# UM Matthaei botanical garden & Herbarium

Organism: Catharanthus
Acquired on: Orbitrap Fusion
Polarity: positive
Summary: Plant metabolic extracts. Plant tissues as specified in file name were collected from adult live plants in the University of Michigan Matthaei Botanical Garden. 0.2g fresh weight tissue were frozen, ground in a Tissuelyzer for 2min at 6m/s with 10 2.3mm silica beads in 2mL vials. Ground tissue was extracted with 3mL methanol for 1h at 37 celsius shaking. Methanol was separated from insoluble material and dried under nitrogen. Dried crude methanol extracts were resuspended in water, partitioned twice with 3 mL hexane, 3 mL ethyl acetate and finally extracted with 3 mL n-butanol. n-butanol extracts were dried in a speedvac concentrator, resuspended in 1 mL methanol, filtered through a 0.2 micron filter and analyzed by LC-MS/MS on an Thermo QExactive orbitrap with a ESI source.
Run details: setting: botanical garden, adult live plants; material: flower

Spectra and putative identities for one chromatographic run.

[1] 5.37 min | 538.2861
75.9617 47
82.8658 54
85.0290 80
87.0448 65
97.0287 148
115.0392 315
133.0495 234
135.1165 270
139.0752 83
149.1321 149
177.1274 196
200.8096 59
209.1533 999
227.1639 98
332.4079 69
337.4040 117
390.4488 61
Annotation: Ion C24H44NO12+, likely [M+NH4]+ of C24H40O12; structure open. Confidence 0.96.
Fragment ions: 227.1639 = C13H23O3+ | 209.1533 = C13H21O2+ | 177.1274 = C12H17O+ | 149.1321 = C11H17+ | 139.0752 = C8H11O2+ | 135.1165 = C10H15+ | 133.0495 = C5H9O4+ | 115.0392 = C5H7O3+ | 97.0287 = C5H5O2+ | 87.0448 = C4H7O2+ | 85.0290 = C4H5O2+

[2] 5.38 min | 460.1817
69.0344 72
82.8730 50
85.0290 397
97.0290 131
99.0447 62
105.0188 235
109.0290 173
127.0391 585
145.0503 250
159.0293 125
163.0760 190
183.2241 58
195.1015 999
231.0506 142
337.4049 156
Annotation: Ion C20H30NO11+, likely [M+NH4]+ of C20H26O11; structure open. Confidence 0.96.
Fragment ions: 231.0506 = C9H11O7+ | 195.1015 = C11H15O3+ | 163.0760 = C10H11O2+ | 159.0293 = C6H7O5+ | 145.0503 = C6H9O4+ | 127.0391 = C6H7O3+ | 109.0290 = C6H5O2+ | 105.0188 = C3H5O4+ | 99.0447 = C5H7O2+ | 97.0290 = C5H5O2+ | 85.0290 = C4H5O2+ | 69.0344 = C4H5O+
Candidates for C20H26O11 [M+NH4]+, with the chance of each: C=CCc1cc(OC)c(OC2OC(COC(=O)CC(=O)O)C(O)C(O)C2O)c(OC)c1 (in silico), p=0.11 | none of these, p=0.89

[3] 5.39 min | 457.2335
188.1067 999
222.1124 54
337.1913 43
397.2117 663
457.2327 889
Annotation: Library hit: Vindoline; C25H32N2O6; [M+H]+; CCC12C=CCN3CCC4(c5ccc(OC)cc5N(C)C4C(O)(C(=O)OC)C1OC(C)=O)C32. Class: Alkaloids and derivatives / Plumeran-type alkaloids.
Fragment ions: 457.2327 = precursor | 397.2117 = C23H29N2O4+ | 337.1913 = C21H25N2O2+ | 222.1124 = C12H16NO3+ | 188.1067 = C12H14NO+

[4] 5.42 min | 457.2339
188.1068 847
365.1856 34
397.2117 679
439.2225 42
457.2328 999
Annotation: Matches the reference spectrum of Vindoline. Formula C25H32N2O6, ion [M+H]+, structure CCC12C=CCN3CCC4(c5ccc(OC)cc5N(C)C4C(O)(C(=O)OC)C1OC(C)=O)C32. Regioisomers cannot be ruled out by MS2. Compound class: Plumeran-type alkaloids.
Fragment ions: 457.2328 = precursor | 439.2225 = C25H31N2O5+ | 397.2117 = C23H29N2O4+ | 365.1856 = C22H25N2O3+ | 188.1068 = C12H14NO+

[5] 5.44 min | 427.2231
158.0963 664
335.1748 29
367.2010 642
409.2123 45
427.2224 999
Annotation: Ion C24H31N2O5+, likely [M+H]+ of C24H30N2O5; structure open. Class: Plumeran-type alkaloids. Confidence 0.98.
Fragment ions: 427.2224 = precursor | 409.2123 = C24H29N2O4+ | 367.2010 = C22H27N2O3+ | 335.1748 = C21H23N2O2+ | 158.0963 = C11H12N+
Candidates for C24H30N2O5 [M+H]+, with the chance of each: Vindorosine, CCC12C=CCN3CCC4(c5ccccc5N(C)C4C(O)(C(=O)OC)C1OC(C)=O)C32, p=0.45 | CCC12CCCN3CCC45c6ccccc6N(C)C4C(C(=O)OC)(OC315)C2OC(C)=O, p=0.12 | CCC1=CCN2CCC34c5ccccc5N(C)C3C(O)(C(=O)OC)C(OC(C)=O)C1C24, p=0.10 | CCC12C=CCN3CCC4(c5ccc(C)cc5NC4C(O)(C(=O)OC)C1OC(C)=O)C32, p=0.07 | CCC12CC3(C)OC(C(=O)OC)(C1OC(C)=O)C1N(C)c4ccccc4C14CCN3C24, p=0.03 | none of these, p=0.23

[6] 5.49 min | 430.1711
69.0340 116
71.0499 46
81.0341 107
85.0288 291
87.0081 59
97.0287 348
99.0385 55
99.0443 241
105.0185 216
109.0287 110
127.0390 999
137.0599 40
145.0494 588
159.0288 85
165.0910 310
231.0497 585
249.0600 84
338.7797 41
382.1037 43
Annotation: Ion C19H28NO10+, likely [M+NH4]+ of C19H24O10; structure open. Confidence 0.95.
Fragment ions: 249.0600 = C9H13O8+ | 231.0497 = C9H11O7+ | 165.0910 = C10H13O2+ | 159.0288 = C6H7O5+ | 145.0494 = C6H9O4+ | 137.0599 = C8H9O2+ | 127.0390 = C6H7O3+ | 109.0287 = C6H5O2+ | 105.0185 = C3H5O4+ | 99.0443 = C5H7O2+ | 97.0287 = C5H5O2+ | 87.0081 = C3H3O3+ | 85.0288 = C4H5O2+ | 81.0341 = C5H5O+ | 71.0499 = C4H7O+ | 69.0340 = C4H5O+
Candidates for C19H24O10 [M+NH4]+, with the chance of each: C=CCc1ccc(OC2OC(COC(=O)CC(=O)O)C(O)C(O)C2O)c(OC)c1, p=0.26 | none of these, p=0.74

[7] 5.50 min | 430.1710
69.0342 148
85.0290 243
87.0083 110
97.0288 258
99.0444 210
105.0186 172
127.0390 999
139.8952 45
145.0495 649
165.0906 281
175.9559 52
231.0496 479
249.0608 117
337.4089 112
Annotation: Ion C19H28NO10+, likely [M+NH4]+ of C19H24O10; structure open. Confidence 0.92.
Fragment ions: 249.0608 = C9H13O8+ | 231.0496 = C9H11O7+ | 165.0906 = C10H13O2+ | 145.0495 = C6H9O4+ | 127.0390 = C6H7O3+ | 105.0186 = C3H5O4+ | 99.0444 = C5H7O2+ | 97.0288 = C5H5O2+ | 87.0083 = C3H3O3+ | 85.0290 = C4H5O2+ | 69.0342 = C4H5O+
Candidates for C19H24O10 [M+NH4]+, with the chance of each: C=CCc1ccc(OC2OC(COC(=O)CC(=O)O)C(O)C(O)C2O)c(OC)c1, p=0.26 | none of these, p=0.74

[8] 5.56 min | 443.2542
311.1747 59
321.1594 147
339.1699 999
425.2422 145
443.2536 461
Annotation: Composition C25H35N2O5+; not identified further. Confidence 0.98.
Fragment ions: 443.2536 = precursor | 339.1699 = C20H23N2O3+ | 311.1747 = C19H23N2O2+

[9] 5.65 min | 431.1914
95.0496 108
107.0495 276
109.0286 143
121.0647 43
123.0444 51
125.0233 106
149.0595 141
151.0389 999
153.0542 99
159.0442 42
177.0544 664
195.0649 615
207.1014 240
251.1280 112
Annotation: Ion C20H31O10+, likely [M+H]+ of C20H30O10; structure open. Confidence 0.96.
Fragment ions: 251.1280 = C14H19O4+ | 207.1014 = C12H15O3+ | 195.0649 = C10H11O4+ | 177.0544 = C10H9O3+ | 159.0442 = C10H7O2+ | 153.0542 = C8H9O3+ | 151.0389 = C8H7O3+ | 149.0595 = C9H9O2+ | 125.0233 = C6H5O3+ | 123.0444 = C7H7O2+ | 121.0647 = C8H9O+ | 109.0286 = C6H5O2+ | 107.0495 = C7H7O+ | 95.0496 = C6H7O+
Candidates, with the chance of each: C=CC1C(OC2OC(CO)C(O)C(O)C2O)OC=C(C(=O)OCCCC)C1CC=O as [M+H]+, p=0.48 | C=CC1C(OC2OC(CO)C(O)C(O)C2O)OC=C2C(=O)OC(OCCCC)CC21 as [M+H]+, p=0.13 | C=CC1C(OC2OC(CO)C(O)C(O)C2O)OC=C(C(=O)OCCCC)C1CC(O)O as [M+H-H2O]+, p=0.08 | none of these, p=0.31

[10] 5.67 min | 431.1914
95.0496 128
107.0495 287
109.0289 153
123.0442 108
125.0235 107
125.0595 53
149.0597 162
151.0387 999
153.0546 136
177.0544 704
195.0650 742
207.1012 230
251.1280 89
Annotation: Ion C20H31O10+, likely [M+H]+ of C20H30O10; structure open. Confidence 0.96.
Fragment ions: 251.1280 = C14H19O4+ | 207.1012 = C12H15O3+ | 195.0650 = C10H11O4+ | 177.0544 = C10H9O3+ | 153.0546 = C8H9O3+ | 151.0387 = C8H7O3+ | 149.0597 = C9H9O2+ | 125.0595 = C7H9O2+ | 125.0235 = C6H5O3+ | 123.0442 = C7H7O2+ | 109.0289 = C6H5O2+ | 107.0495 = C7H7O+ | 95.0496 = C6H7O+
Candidates, with the chance of each: C=CC1C(OC2OC(CO)C(O)C(O)C2O)OC=C(C(=O)OCCCC)C1CC=O as [M+H]+, p=0.48 | C=CC1C(OC2OC(CO)C(O)C(O)C2O)OC=C2C(=O)OC(OCCCC)CC21 as [M+H]+, p=0.13 | C=CC1C(OC2OC(CO)C(O)C(O)C2O)OC=C(C(=O)OCCCC)C1CC(O)O as [M+H-H2O]+, p=0.08 | none of these, p=0.31

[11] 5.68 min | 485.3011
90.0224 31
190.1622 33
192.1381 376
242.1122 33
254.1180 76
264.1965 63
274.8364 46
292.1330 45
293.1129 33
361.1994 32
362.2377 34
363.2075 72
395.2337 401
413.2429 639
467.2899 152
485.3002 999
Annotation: Ion formula probably C28H41N2O5+. Confidence 0.73.
Fragment ions: 485.3002 = precursor | 467.2899 = C28H39N2O4+ | 413.2429 = C24H33N2O4+ | 395.2337 = C24H31N2O3+ | 293.1129 = C14H17N2O5+ | 264.1965 = C16H26NO2+ | 254.1180 = C16H16NO2+ | 192.1381 = C12H18NO+

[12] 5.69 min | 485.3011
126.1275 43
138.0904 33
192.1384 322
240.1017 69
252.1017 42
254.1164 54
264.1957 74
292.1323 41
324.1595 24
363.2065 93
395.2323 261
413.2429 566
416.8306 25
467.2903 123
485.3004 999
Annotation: Ion formula probably C28H41N2O5+. Confidence 0.73.
Fragment ions: 485.3004 = precursor | 467.2903 = C28H39N2O4+ | 413.2429 = C24H33N2O4+ | 395.2323 = C24H31N2O3+ | 324.1595 = C20H22NO3+ | 264.1957 = C16H26NO2+ | 252.1017 = C16H14NO2+ | 240.1017 = C15H14NO2+ | 192.1384 = C12H18NO+ | 126.1275 = C8H16N+

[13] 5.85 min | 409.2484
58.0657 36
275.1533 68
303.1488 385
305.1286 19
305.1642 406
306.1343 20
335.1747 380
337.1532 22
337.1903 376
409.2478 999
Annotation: Composition C25H33N2O3+; not identified further. Confidence 0.95.
Fragment ions: 409.2478 = precursor | 337.1903 = C21H25N2O2+ | 335.1747 = C21H23N2O2+ | 305.1642 = C20H21N2O+ | 58.0657 = C3H8N+

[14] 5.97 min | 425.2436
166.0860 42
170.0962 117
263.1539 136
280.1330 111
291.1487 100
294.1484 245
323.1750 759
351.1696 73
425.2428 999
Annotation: Ion C25H33N2O4+, likely [M+H]+ of C25H32N2O4; structure open. Confidence 0.81.
Fragment ions: 425.2428 = precursor | 351.1696 = C21H23N2O3+ | 323.1750 = C20H23N2O2+ | 294.1484 = C19H20NO2+ | 291.1487 = C19H19N2O+ | 280.1330 = C18H18NO2+ | 263.1539 = C18H19N2+ | 170.0962 = C12H12N+ | 166.0860 = C9H12NO2+

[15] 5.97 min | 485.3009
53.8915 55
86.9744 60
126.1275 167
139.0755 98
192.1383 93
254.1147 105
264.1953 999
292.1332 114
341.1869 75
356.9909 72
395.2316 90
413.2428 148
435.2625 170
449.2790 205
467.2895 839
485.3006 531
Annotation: Ion C28H41N2O5+, likely [M+H]+ of C28H40N2O5; structure open. Confidence 0.78.
Fragment ions: 485.3006 = precursor | 467.2895 = C28H39N2O4+ | 449.2790 = C28H37N2O3+ | 413.2428 = C24H33N2O4+ | 341.1869 = C20H25N2O3+ | 264.1953 = C16H26NO2+ | 254.1147 = C13H18O5+• | 192.1383 = C12H18NO+ | 139.0755 = C8H11O2+ | 126.1275 = C8H16N+

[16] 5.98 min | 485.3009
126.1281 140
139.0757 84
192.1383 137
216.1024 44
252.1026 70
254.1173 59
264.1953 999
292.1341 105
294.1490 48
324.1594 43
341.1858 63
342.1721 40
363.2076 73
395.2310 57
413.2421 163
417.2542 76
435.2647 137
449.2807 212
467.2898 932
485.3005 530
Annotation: Composition C28H41N2O5+; not identified further. Confidence 0.98.
Fragment ions: 485.3005 = precursor | 467.2898 = C28H39N2O4+ | 449.2807 = C28H37N2O3+ | 435.2647 = C27H35N2O3+ | 417.2542 = C27H33N2O2+ | 341.1858 = C20H25N2O3+ | 324.1594 = C20H22NO3+ | 294.1490 = C19H20NO2+ | 264.1953 = C16H26NO2+ | 254.1173 = C16H16NO2+ | 252.1026 = C16H14NO2+ | 216.1024 = C13H14NO2+ | 192.1383 = C12H18NO+ | 139.0757 = C8H11O2+ | 126.1281 = C8H16N+

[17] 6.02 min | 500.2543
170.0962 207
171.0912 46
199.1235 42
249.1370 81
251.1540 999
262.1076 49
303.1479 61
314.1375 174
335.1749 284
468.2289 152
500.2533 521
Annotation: Composition C30H34N3O4+; not identified further. Confidence 0.97.
Fragment ions: 500.2533 = precursor | 468.2289 = C29H30N3O3+ | 335.1749 = C21H23N2O2+ | 262.1076 = C14H16NO4+ | 251.1540 = C17H19N2+ | 199.1235 = C13H15N2+ | 171.0912 = C11H11N2+ | 170.0962 = C12H12N+

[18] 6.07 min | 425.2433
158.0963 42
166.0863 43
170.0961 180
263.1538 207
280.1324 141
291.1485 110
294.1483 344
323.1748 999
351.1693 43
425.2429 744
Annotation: Ion C25H33N2O4+, likely [M+H]+ of C25H32N2O4; structure open. Confidence 0.81.
Fragment ions: 425.2429 = precursor | 323.1748 = C20H23N2O2+ | 294.1483 = C19H20NO2+ | 291.1485 = C19H19N2O+ | 263.1538 = C18H19N2+ | 170.0961 = C12H12N+ | 166.0863 = C9H12NO2+ | 158.0963 = C11H12N+

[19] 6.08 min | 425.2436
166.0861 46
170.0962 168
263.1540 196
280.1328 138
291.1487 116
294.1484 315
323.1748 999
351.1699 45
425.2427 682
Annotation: Ion C25H33N2O4+, likely [M+H]+ of C25H32N2O4; structure open. Confidence 0.81.
Fragment ions: 425.2427 = precursor | 351.1699 = C21H23N2O3+ | 323.1748 = C20H23N2O2+ | 294.1484 = C19H20NO2+ | 291.1487 = C19H19N2O+ | 280.1328 = C18H18NO2+ | 263.1540 = C18H19N2+ | 170.0962 = C12H12N+ | 166.0861 = C9H12NO2+

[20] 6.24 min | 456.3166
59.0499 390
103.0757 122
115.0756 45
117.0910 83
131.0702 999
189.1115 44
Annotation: Ion C21H46NO9+, likely [M+NH4]+ of C21H42O9; structure open. Class: Organooxygen compounds. Confidence 0.99.
Fragment ions: 189.1115 = C9H17O4+ | 131.0702 = C6H11O3+ | 117.0910 = C6H13O2+ | 115.0756 = C6H11O2+ | 103.0757 = C5H11O2+ | 59.0499 = C3H7O+
Candidates for C21H42O9 [M+NH4]+, with the chance of each: CC(O)COC(C)COC(C)COC(C)COC(C)COC(C)COC(C)C(=O)O (in silico), p=0.15 | CC(O)COC(C)COC(C)COC(C)COC(C)COC(C)COCCC(=O)O, p=0.05 | none of these, p=0.80

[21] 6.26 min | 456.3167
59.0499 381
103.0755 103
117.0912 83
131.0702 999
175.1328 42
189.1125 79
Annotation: Ion C21H46NO9+, likely [M+NH4]+ of C21H42O9; structure open. Class: Organooxygen compounds. Confidence 0.99.
Fragment ions: 189.1125 = C9H17O4+ | 175.1328 = C9H19O3+ | 131.0702 = C6H11O3+ | 117.0912 = C6H13O2+ | 103.0755 = C5H11O2+ | 59.0499 = C3H7O+
Candidates for C21H42O9 [M+NH4]+, with the chance of each: CC(O)COC(C)COC(C)COC(C)COC(C)COC(C)COC(C)C(=O)O (in silico), p=0.15 | CC(O)COC(C)COC(C)COC(C)COC(C)COC(C)COCCC(=O)O, p=0.05 | none of these, p=0.80

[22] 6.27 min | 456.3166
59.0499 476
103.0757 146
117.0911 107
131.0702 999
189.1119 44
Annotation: Ion C21H46NO9+, likely [M+NH4]+ of C21H42O9; structure open. Class: Organooxygen compounds. Confidence 0.99.
Fragment ions: 189.1119 = C9H17O4+ | 131.0702 = C6H11O3+ | 117.0911 = C6H13O2+ | 103.0757 = C5H11O2+ | 59.0499 = C3H7O+
Candidates for C21H42O9 [M+NH4]+, with the chance of each: CC(O)COC(C)COC(C)COC(C)COC(C)COC(C)COC(C)C(=O)O (in silico), p=0.15 | CC(O)COC(C)COC(C)COC(C)COC(C)COC(C)COCCC(=O)O, p=0.05 | none of these, p=0.80

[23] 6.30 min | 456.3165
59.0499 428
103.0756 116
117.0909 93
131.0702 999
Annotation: Ion C21H46NO9+, likely [M+NH4]+ of C21H42O9; structure open. Class: Organooxygen compounds. Confidence 0.99.
Fragment ions: 131.0702 = C6H11O3+ | 117.0909 = C6H13O2+ | 103.0756 = C5H11O2+ | 59.0499 = C3H7O+
Candidates for C21H42O9 [M+NH4]+, with the chance of each: CC(O)COC(C)COC(C)COC(C)COC(C)COC(C)COC(C)C(=O)O (in silico), p=0.15 | CC(O)COC(C)COC(C)COC(C)COC(C)COC(C)COCCC(=O)O, p=0.05 | none of these, p=0.80

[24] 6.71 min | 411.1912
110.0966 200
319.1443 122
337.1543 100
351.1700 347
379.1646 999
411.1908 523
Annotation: Ion C23H27N2O5+, likely [M+H]+ of C23H26N2O5; structure open. Confidence 0.98.
Fragment ions: 411.1908 = precursor | 379.1646 = C22H23N2O4+ | 351.1700 = C21H23N2O3+ | 337.1543 = C20H21N2O3+ | 319.1443 = C20H19N2O2+ | 110.0966 = C7H12N+

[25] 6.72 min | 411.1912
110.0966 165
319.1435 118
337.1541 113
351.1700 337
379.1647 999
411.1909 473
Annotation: Ion C23H27N2O5+, likely [M+H]+ of C23H26N2O5; structure open. Confidence 0.98.
Fragment ions: 411.1909 = precursor | 379.1647 = C22H23N2O4+ | 351.1700 = C21H23N2O3+ | 337.1541 = C20H21N2O3+ | 319.1435 = C20H19N2O2+ | 110.0966 = C7H12N+
